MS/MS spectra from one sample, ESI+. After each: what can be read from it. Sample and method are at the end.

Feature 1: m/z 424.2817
69.070=6 C5H9+, 81.070=7 C6H9+, 83.086=6 C6H11+, 84.081=14 C5H10N+,
90.977=12, 95.086=7 C7H11+, 109.101=8 C8H13+, 119.086=7 C9H11+,
121.102=5 C9H13+, 133.102=5 C10H13+, 155.011=10 C3H8O5P+, 220.934=7,
252.269=100 C17H34N+, 253.272=17, 270.279=45 C17H36NO+, 271.283=10,
406.272=15 C20H41NO5P+ (H2O lost), 424.282=20 precursor
ID: Likely formula C20H42NO6P ([M+H]+, ion C20H43NO6P+). Likely class: Glycerophospholipids. Observed at 5.1 min.

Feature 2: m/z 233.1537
89.060=4, 91.889=6, 93.070=4 C7H9+, 95.086=6 C7H11+,
96.922=6, 97.065=5 C6H9O+, 109.101=4 C8H13+, 119.085=3 C9H11+,
124.088=3, 145.101=3 C11H13+ (C4H8O2 lost), 151.032=5, 151.075=4 C9H11O2+ (C6H10 lost),
159.081=24 C11H11O+ (C4H10O lost), 187.148=3 C14H19+ (CH2O2 lost), 196.936=3, 197.175=3,
215.143=12 C15H19O+ (H2O lost), 233.154=100 precursor
ID: The ion is C15H21O2+. Observed at 5.1 min.

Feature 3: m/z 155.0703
67.055=10 C5H7+ (C3H4O3 lost), 71.049=8 C4H7O+ (C4H4O2 lost), 72.937=4, 81.034=4,
95.049=100 C6H7O+ (C2H4O2 lost), 95.085=4, 96.052=7, 96.057=3,
97.065=13 C6H9O+ (C2H2O2 lost), 109.101=3, 112.052=4, 113.107=5,
113.964=9, 123.044=3, 125.060=12 C7H9O2+ (CH2O lost), 127.076=21 C7H11O2+ (CO lost),
131.975=3, 155.070=34 precursor
ID: The ion is C8H11O3+. Observed at 4.8 min.

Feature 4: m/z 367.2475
67.055=16 C5H7+, 71.086=26 C5H11+, 81.070=11 C6H9+, 93.070=16 C7H9+,
95.086=12 C7H11+, 97.101=11 C7H13+, 99.080=19 C6H11O+, 101.060=11 C5H9O2+,
109.101=12 C8H13+, 119.086=11 C9H11+, 121.101=13 C9H13+, 123.081=11 C8H11O+,
125.096=13 C8H13O+, 135.117=11 C10H15+, 155.070=11 C8H11O3+, 293.211=100 C18H29O3+ (C3H6O2 lost),
294.215=27, 367.248=45 precursor
ID: The ion is C21H35O5+. Observed at 4.9 min.

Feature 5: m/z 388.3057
67.055=63, 79.054=31 C6H7+, 81.034=76, 81.070=100 C6H9+,
93.070=57 C7H9+, 95.086=97 C7H11+, 107.086=45 C8H11+, 109.101=74 C8H13+,
119.086=34 C9H11+, 121.101=62 C9H13+, 133.102=33 C10H13+, 135.117=37 C10H15+,
149.132=33 C11H17+, 159.117=30 C12H15+, 161.132=31 C12H17+, 195.139=38,
243.211=44 C18H27+, 261.221=83 C18H29O+
ID: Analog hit: MG 18:3 | [M+NH4]+ | delta +18.0106 | +H2O. That gives C21H42NO5+. The scaffold is a hypothesis. Observed at 5.1 min.

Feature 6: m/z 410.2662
55.055=5 C4H7+, 83.086=5 C6H11+, 84.081=9 C5H10N+, 91.889=5,
95.085=4 C7H11+, 99.044=5 C5H7O2+, 109.101=6 C8H13+, 135.117=5 C10H15+,
155.010=7 C3H8O5P+, 155.070=9 C8H11O3+, 238.253=100 C16H32N+, 239.256=18,
256.264=58 C16H34NO+, 257.267=9, 336.231=6 C16H35NO4P+ (C3H6O2 lost), 392.256=15 C19H39NO5P+ (H2O lost),
393.260=8, 410.267=16 precursor
ID: [M+H]+ of LPE O-14:1, C19H40NO6P. Observed at 4.8 min.

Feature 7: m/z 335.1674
95.086=33 C7H11+, 101.006=9 C4H5OS+, 105.070=3 C8H9+, 119.086=4 C9H11+,
121.101=2, 123.081=6 C8H11O+, 133.065=4 C9H9O+, 133.101=3 C10H13+,
137.096=4 C9H13O+, 147.081=47 C10H11O+, 148.084=5, 161.096=32 C11H13O+,
162.099=3, 162.104=3, 175.112=11 C12H15O+, 189.164=3 C14H21+,
217.159=100 C15H21O+, 218.162=17
ID: Formula C19H26O3S, ion [M+H]+. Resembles Ues7BS5jmk (CSC=CC(=O)OC1CCC2=CC(=O)C(=C(C)C)CC2(C)C1C) but not peak for peak; possibly an isomer. The spectrum does not separate it from CSC=CC(=O)OC1CC=C2CC(=O)C(=C(C)C)CC2(C)C1C. Class: Lipids and lipid-like molecules > Prenol lipids. Observed at 5.3 min.

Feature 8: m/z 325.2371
55.055=16 C4H7+, 67.055=24 C5H7+, 69.070=31 C5H9+, 71.086=28 C5H11+,
81.070=67 C6H9+, 83.086=16 C6H11+, 93.070=21 C7H9+, 95.085=48 C7H11+,
99.081=17 C6H11O+, 107.086=19 C8H11+, 109.065=20 C7H9O+, 109.101=20 C8H13+,
165.127=46 C11H17O+, 261.222=19 C18H29O+ (CH2O2 + H2O lost), 289.216=49 C19H29O2+ (2 H2O lost), 307.227=100 C19H31O3+ (H2O lost),
308.231=22, 325.236=15 precursor
ID: Likely formula C19H32O4 ([M+H]+, ion C19H33O4+). Observed at 5.3 min.

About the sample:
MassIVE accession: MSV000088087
